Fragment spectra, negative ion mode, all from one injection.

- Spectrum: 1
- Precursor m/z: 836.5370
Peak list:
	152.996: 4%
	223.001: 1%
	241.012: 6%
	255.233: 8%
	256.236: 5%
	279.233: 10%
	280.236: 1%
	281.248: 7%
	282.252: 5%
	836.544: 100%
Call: Not annotated.

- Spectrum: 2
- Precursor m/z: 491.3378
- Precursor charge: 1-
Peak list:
	159.066: 6% = C7H11O4-
	299.238: 9% = C21H31O-
	301.254: 6% = C21H33O-
	491.340: 100% = precursor
Call: Ion formula C29H47O6-; adduct and structure open.

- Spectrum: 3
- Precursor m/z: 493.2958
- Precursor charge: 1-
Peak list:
	91.055: 6% = C7H7-
	119.086: 3% = C9H11-
	175.076: 2% = C11H11O2-
	273.222: 5% = C19H29O-
	389.285: 2% = C28H37O-
	405.316: 15% = C29H41O- loss of C2O4
	449.306: 14% = C30H41O3- loss of CO2
	493.296: 100% = precursor
Call: Likely formula C31H42O5 ([M-H]-, ion C31H41O5-).

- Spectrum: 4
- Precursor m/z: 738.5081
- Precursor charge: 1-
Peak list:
	279.233: 100% = C18H31O2-
	476.279: 4%
	738.509: 63% = precursor
Call: Level 3: PE 18:2_18:2 | C41H74NO8P | [M-H]-.

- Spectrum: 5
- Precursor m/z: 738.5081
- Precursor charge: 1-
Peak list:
	279.233: 100% = C18H31O2-
	476.278: 4%
	738.509: 63% = precursor
Call: Lipid: PE 18:2_18:2 (C41H74NO8P, [M-H]-).

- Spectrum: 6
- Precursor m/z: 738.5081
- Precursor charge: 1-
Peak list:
	279.233: 100% = C18H31O2-
	476.278: 4%
	738.509: 59% = precursor
Call: phosphatidylethanolamine; PE 18:2_18:2; C41H74NO8P; [M-H]-. Double-bond positions are not determined.

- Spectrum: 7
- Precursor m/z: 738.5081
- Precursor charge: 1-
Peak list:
	279.233: 100% = C18H31O2-
	476.278: 4% = C23H43NO7P-
	738.510: 64% = precursor
Call: phosphatidylethanolamine; PE 18:2_18:2; C41H74NO8P; [M-H]-.

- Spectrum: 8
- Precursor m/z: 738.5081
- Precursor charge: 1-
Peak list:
	279.233: 100% = C18H31O2-
	476.279: 4% = C23H43NO7P-
	738.510: 68% = precursor
Call: Likely formula C41H74NO8P ([M-H]-, ion C41H73NO8P-).

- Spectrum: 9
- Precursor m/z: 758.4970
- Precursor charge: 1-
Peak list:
	78.959: 12% = O3P-
	152.996: 15% = C3H6O5P-
	255.233: 43% = C16H31O2-
	277.218: 5% = C18H29O2-
	279.233: 14% = C18H31O2-
	295.228: 21% = C18H31O3-
	391.226: 14% = C19H36O6P-
	409.237: 4% = C19H38O7P-
	671.467: 20% = C37H68O8P- loss of C3H5NO2
	758.501: 100% = precursor
Call: [M-H]- of PS 16:0_18:2, C40H74NO10P (rule-based lipid annotation).

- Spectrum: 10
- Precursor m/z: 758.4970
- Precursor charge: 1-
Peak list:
	78.959: 14% = O3P-
	152.996: 17% = C3H6O5P-
	255.233: 45% = C16H31O2-
	277.217: 4% = C18H29O2-
	279.233: 15% = C18H31O2-
	295.228: 18% = C18H31O3-
	391.226: 15% = C19H36O6P-
	409.236: 5% = C19H38O7P-
	671.466: 21% = C37H68O8P- loss of C3H5NO2
	758.502: 100% = precursor
Call: Fragments are those of a phosphatidylserine. Mass fits PS 16:0_18:2, C40H74NO10P, as [M-H]-.

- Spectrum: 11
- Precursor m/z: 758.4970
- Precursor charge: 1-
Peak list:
	78.959: 14% = O3P-
	152.996: 16% = C3H6O5P-
	255.233: 41% = C16H31O2-
	279.233: 14% = C18H31O2-
	295.228: 14% = C18H31O3-
	391.226: 14% = C19H36O6P-
	671.466: 22% = C37H68O8P- loss of C3H5NO2
	758.501: 100% = precursor
Call: Fragments are those of a phosphatidylserine. Mass fits PS 16:0_18:2, C40H74NO10P, as [M-H]-. Double-bond positions are not determined.

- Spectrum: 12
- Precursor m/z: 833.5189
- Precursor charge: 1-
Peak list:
	78.959: 8% = O3P-
	96.970: 2% = H2O4P-
	152.996: 5% = C3H6O5P-
	223.001: 2% = C6H8O7P-
	241.012: 11% = C6H10O8P-
	255.233: 20% = C16H31O2-
	279.233: 19% = C18H31O2-
	391.226: 3% = C19H36O6P-
	553.278: 3% = C25H46O11P-
	833.519: 100% = precursor
Call: Lipid: PI 16:0_18:2 (C43H79O13P, [M-H]-).

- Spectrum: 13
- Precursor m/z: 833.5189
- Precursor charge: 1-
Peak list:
	78.959: 9% = O3P-
	96.970: 3% = H2O4P-
	152.996: 5% = C3H6O5P-
	223.001: 3% = C6H8O7P-
	241.012: 12% = C6H10O8P-
	255.233: 20% = C16H31O2-
	279.233: 20% = C18H31O2-
	391.226: 4% = C19H36O6P-
	553.279: 3% = C25H46O11P-
	833.519: 100% = precursor
Call: Fragments are those of a phosphatidylinositol. Mass fits PI 16:0_18:2, C43H79O13P, as [M-H]-.

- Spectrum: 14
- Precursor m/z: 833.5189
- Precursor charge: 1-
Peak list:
	78.959: 9% = O3P-
	96.970: 2% = H2O4P-
	152.996: 6% = C3H6O5P-
	223.002: 2% = C6H8O7P-
	241.012: 11% = C6H10O8P-
	255.233: 19% = C16H31O2-
	279.233: 19% = C18H31O2-
	391.226: 3% = C19H36O6P-
	553.278: 3% = C25H46O11P-
	833.520: 100% = precursor
Call: Level 3: PI 16:0_18:2 | C43H79O13P | [M-H]-.

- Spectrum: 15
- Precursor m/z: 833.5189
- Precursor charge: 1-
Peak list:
	78.959: 9% = O3P-
	96.970: 2% = H2O4P-
	152.996: 6% = C3H6O5P-
	223.001: 2% = C6H8O7P-
	241.012: 11% = C6H10O8P-
	255.233: 20% = C16H31O2-
	279.233: 19% = C18H31O2-
	391.226: 3% = C19H36O6P-
	553.278: 3% = C25H46O11P-
	833.520: 100% = precursor
Call: Head-group and chain ions give phosphatidylinositol: PI 16:0_18:2, C43H79O13P, [M-H]-.

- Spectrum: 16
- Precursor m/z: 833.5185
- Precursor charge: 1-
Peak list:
	78.959: 10% = O3P-
	96.970: 3% = H2O4P-
	152.996: 6% = C3H6O5P-
	223.001: 3% = C6H8O7P-
	241.012: 12% = C6H10O8P-
	255.233: 22% = C16H31O2-
	279.233: 21% = C18H31O2-
	391.225: 4% = C19H36O6P-
	553.277: 3% = C25H46O11P-
	833.519: 100% = precursor
Call: Lipid: PI 16:0_18:2 (C43H79O13P, [M-H]-).

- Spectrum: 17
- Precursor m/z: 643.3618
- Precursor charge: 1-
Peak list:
	78.959: 100% = O3P-
	96.970: 10% = H2O4P-
	152.996: 11% = C3H6O5P-
	183.139: 5% = C11H19O2-
	279.233: 8% = C18H31O2-
	363.122: 3%
	643.362: 15% = precursor
Call: Likely formula C33H57O10P ([M-H]-, ion C33H56O10P-).

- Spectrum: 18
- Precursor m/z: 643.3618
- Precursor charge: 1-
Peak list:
	78.959: 100% = O3P-
	96.970: 10% = H2O4P-
	152.996: 12% = C3H6O5P-
	183.139: 9% = C11H19O2-
	279.233: 6% = C18H31O2-
	363.122: 5% = C15H24O8P-
	643.361: 15% = precursor
Call: Likely formula C33H57O10P ([M-H]-, ion C33H56O10P-).

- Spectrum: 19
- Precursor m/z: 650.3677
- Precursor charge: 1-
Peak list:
	57.034: 4% = C3H5O-
	78.959: 39% = O3P-
	97.066: 15% = C6H9O-
	123.082: 8% = C8H11O-
	125.097: 89% = C8H13O-
	152.996: 12% = C3H6O5P-
	187.098: 61% = C9H15O4-
	255.233: 12% = C16H31O2-
	394.127: 10% = C15H25NO9P-
	650.368: 100% = precursor
Call: Likely formula C31H58NO11P ([M-H]-, ion C31H57NO11P-).
Ranked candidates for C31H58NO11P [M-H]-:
- CCCCCCCCCCCCCCCC(=O)OCC(COP(=O)(O)OCCNC=O)OC(=O)CCCCCCCC(=O)O (in silico): 19%
- other: 81%

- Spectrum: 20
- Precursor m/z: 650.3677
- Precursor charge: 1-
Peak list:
	57.034: 4% = C3H5O-
	78.959: 35% = O3P-
	97.066: 14% = C6H9O-
	123.082: 8% = C8H11O-
	125.097: 97% = C8H13O-
	152.996: 12% = C3H6O5P-
	187.098: 52% = C9H15O4-
	255.233: 13% = C16H31O2-
	394.128: 7% = C15H25NO9P-
	650.368: 100% = precursor
Call: Likely formula C31H58NO11P ([M-H]-, ion C31H57NO11P-).
Ranked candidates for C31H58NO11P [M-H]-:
- CCCCCCCCCCCCCCCC(=O)OCC(COP(=O)(O)OCCNC=O)OC(=O)CCCCCCCC(=O)O (in silico): 19%
- other: 81%

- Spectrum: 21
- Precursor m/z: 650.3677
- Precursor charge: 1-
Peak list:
	78.959: 63% = O3P-
	97.066: 15% = C6H9O-
	125.097: 93% = C8H13O-
	152.996: 16% = C3H6O5P-
	187.098: 55% = C9H15O4-
	255.233: 17% = C16H31O2-
	650.367: 100% = precursor
Call: Likely formula C31H58NO11P ([M-H]-, ion C31H57NO11P-).
Ranked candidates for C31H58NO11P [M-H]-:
- CCCCCCCCCCCCCCCC(=O)OCC(COP(=O)(O)OCCNC=O)OC(=O)CCCCCCCC(=O)O (in silico): 19%
- other: 81%

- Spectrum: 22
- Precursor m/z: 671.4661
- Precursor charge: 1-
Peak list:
	78.959: 99% = O3P-
	96.970: 9% = H2O4P-
	152.996: 58% = C3H6O5P-
	208.968: 3%
	255.233: 100% = C16H31O2-
	279.233: 34% = C18H31O2-
	391.226: 65% = C19H36O6P-
	409.236: 25% = C19H38O7P-
	415.226: 13% = C21H36O6P-
	671.467: 35% = precursor
Call: PA 16:0_18:2, C37H69O8P, [M-H]-; phosphatidic acid by its class-specific fragments.

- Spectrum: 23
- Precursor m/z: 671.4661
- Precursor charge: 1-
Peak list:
	78.959: 100% = O3P-
	96.970: 9% = H2O4P-
	152.996: 61% = C3H6O5P-
	255.233: 94% = C16H31O2-
	279.233: 31% = C18H31O2-
	391.226: 58% = C19H36O6P-
	409.236: 24% = C19H38O7P-
	415.225: 12% = C21H36O6P-
	671.467: 31% = precursor
Call: Level 3: PA 16:0_18:2 | C37H69O8P | [M-H]-. Chain lengths come from the fragments; sn-positions and double-bond positions are open.

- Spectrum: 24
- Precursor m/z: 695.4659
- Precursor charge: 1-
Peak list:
	78.959: 100% = O3P-
	96.970: 9% = H2O4P-
	152.996: 53% = C3H6O5P-
	279.233: 89% = C18H31O2-
	415.226: 53% = C21H36O6P-
	433.236: 19% = C21H38O7P-
	695.471: 19% = precursor
Call: Fragments are those of a phosphatidic acid. Mass fits PA 18:2_18:2, C39H69O8P, as [M-H]-. Chain lengths come from the fragments; sn-positions and double-bond positions are open.

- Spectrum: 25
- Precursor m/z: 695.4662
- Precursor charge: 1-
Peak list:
	152.996: 19% = C3H6O5P-
	171.103: 14% = C9H15O3-
	172.106: 5%
	255.233: 5% = C16H31O2-
	256.237: 4%
	279.233: 58% = C18H31O2-
	415.226: 25% = C21H36O6P-
	433.236: 7% = C21H38O7P-
	635.413: 29%
	695.465: 100% = precursor
Call: Fragments are those of a phosphatidic acid. Mass fits PA 18:2_18:2, C39H69O8P, as [M-H]-. Double-bond positions are not determined.

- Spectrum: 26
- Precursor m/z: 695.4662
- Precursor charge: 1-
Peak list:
	78.959: 28% = O3P-
	96.970: 4%
	152.996: 37% = C3H6O5P-
	279.233: 100% = C18H31O2-
	415.226: 43% = C21H36O6P-
	433.236: 15% = C21H38O7P-
	695.467: 94% = precursor
Call: Lipid: PA 18:2_18:2 (C39H69O8P, [M-H]-).

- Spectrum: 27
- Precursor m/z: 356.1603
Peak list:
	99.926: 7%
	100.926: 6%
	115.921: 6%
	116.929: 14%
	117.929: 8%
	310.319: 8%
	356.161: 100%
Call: Unknown.

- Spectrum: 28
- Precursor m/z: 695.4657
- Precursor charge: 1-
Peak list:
	78.959: 26% = O3P-
	152.996: 33% = C3H6O5P-
	279.233: 93% = C18H31O2-
	415.226: 44% = C21H36O6P-
	433.236: 15% = C21H38O7P-
	695.467: 100% = precursor
Call: Lipid: PA 18:2_18:2 (C39H69O8P, [M-H]-). Chain lengths come from the fragments; sn-positions and double-bond positions are open.

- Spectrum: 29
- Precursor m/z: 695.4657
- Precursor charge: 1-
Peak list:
	78.959: 21% = O3P-
	152.996: 29% = C3H6O5P-
	171.103: 20% = C9H15O3-
	172.106: 7%
	255.233: 6% = C16H31O2-
	279.233: 80% = C18H31O2-
	415.226: 38% = C21H36O6P-
	433.236: 12% = C21H38O7P-
	635.413: 26%
	695.465: 100% = precursor
Call: phosphatidic acid; PA 18:2_18:2; C39H69O8P; [M-H]-.

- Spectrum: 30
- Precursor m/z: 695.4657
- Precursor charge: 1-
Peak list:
	78.959: 26% = O3P-
	96.970: 3%
	152.996: 34% = C3H6O5P-
	279.233: 95% = C18H31O2-
	415.226: 41% = C21H36O6P-
	433.236: 15% = C21H38O7P-
	635.413: 4%
	695.467: 100% = precursor
Call: [M-H]- of PA 18:2_18:2, C39H69O8P (rule-based lipid annotation).

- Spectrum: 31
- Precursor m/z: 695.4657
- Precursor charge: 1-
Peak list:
	78.959: 27% = O3P-
	96.970: 4%
	152.996: 37% = C3H6O5P-
	279.233: 100% = C18H31O2-
	415.226: 46% = C21H36O6P-
	433.236: 16% = C21H38O7P-
	695.467: 95% = precursor
Call: Level 3: PA 18:2_18:2 | C39H69O8P | [M-H]-.

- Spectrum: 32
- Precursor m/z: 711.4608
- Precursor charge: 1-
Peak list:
	78.959: 24% = O3P-
	152.996: 27% = C3H6O5P-
	277.217: 5% = C18H29O2-
	279.233: 36% = C18H31O2-
	295.228: 21% = C18H31O3-
	415.226: 15% = C21H36O6P-
	431.221: 21% = C21H36O7P-
	433.235: 5% = C21H38O7P-
	449.231: 6% = C21H38O8P-
	711.464: 100% = precursor
Call: Ion formula C39H68O9P-; adduct and structure open.

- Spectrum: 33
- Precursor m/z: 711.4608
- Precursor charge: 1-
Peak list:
	78.959: 75% = O3P-
	152.996: 81% = C3H6O5P-
	157.087: 22% = C8H13O3-
	279.233: 100% = C18H31O2-
	295.228: 63% = C18H31O3-
	415.226: 36% = C21H36O6P-
	431.220: 60% = C21H36O7P-
Call: Ion formula C39H68O9P-; adduct and structure open.

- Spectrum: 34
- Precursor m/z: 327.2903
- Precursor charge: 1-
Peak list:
	59.014: 41% = C2H3O2-
	75.009: 3% = C2H3O3-
	327.291: 100% = precursor
Call: Ion formula C20H39O3-; adduct and structure open.

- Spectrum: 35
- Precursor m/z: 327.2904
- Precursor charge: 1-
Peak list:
	59.014: 89% = C2H3O2-
	75.009: 5% = C2H3O3-
	327.291: 100% = precursor
Call: Ion formula C20H39O3-; adduct and structure open.

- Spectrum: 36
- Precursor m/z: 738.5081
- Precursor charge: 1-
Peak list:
	78.959: 21% = O3P-
	279.233: 100% = C18H31O2-
	476.279: 5% = C23H43NO7P-
	738.511: 20% = precursor
Call: Likely formula C41H74NO8P ([M-H]-, ion C41H73NO8P-). Class: Glycerophospholipids.

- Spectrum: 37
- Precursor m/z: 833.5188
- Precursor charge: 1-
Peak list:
	78.959: 84% = O3P-
	96.970: 20% = H2O4P-
	152.996: 15% = C3H6O5P-
	223.002: 4% = C6H8O7P-
	241.012: 20% = C6H10O8P-
	255.233: 33% = C16H31O2-
	279.233: 23% = C18H31O2-
	391.226: 9% = C19H36O6P-
	553.279: 7% = C25H46O11P-
	833.519: 100% = precursor
Call: PI 16:0_18:2, C43H79O13P, [M-H]-; phosphatidylinositol by its class-specific fragments. Double-bond positions are not determined.

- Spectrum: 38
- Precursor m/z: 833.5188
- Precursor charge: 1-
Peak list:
	78.959: 87% = O3P-
	96.970: 19% = H2O4P-
	152.996: 17% = C3H6O5P-
	223.001: 6% = C6H8O7P-
	241.012: 22% = C6H10O8P-
	255.233: 35% = C16H31O2-
	279.233: 22% = C18H31O2-
	391.226: 10% = C19H36O6P-
	553.279: 7% = C25H46O11P-
	833.519: 100% = precursor
Call: [M-H]- of PI 16:0_18:2, C43H79O13P (rule-based lipid annotation).
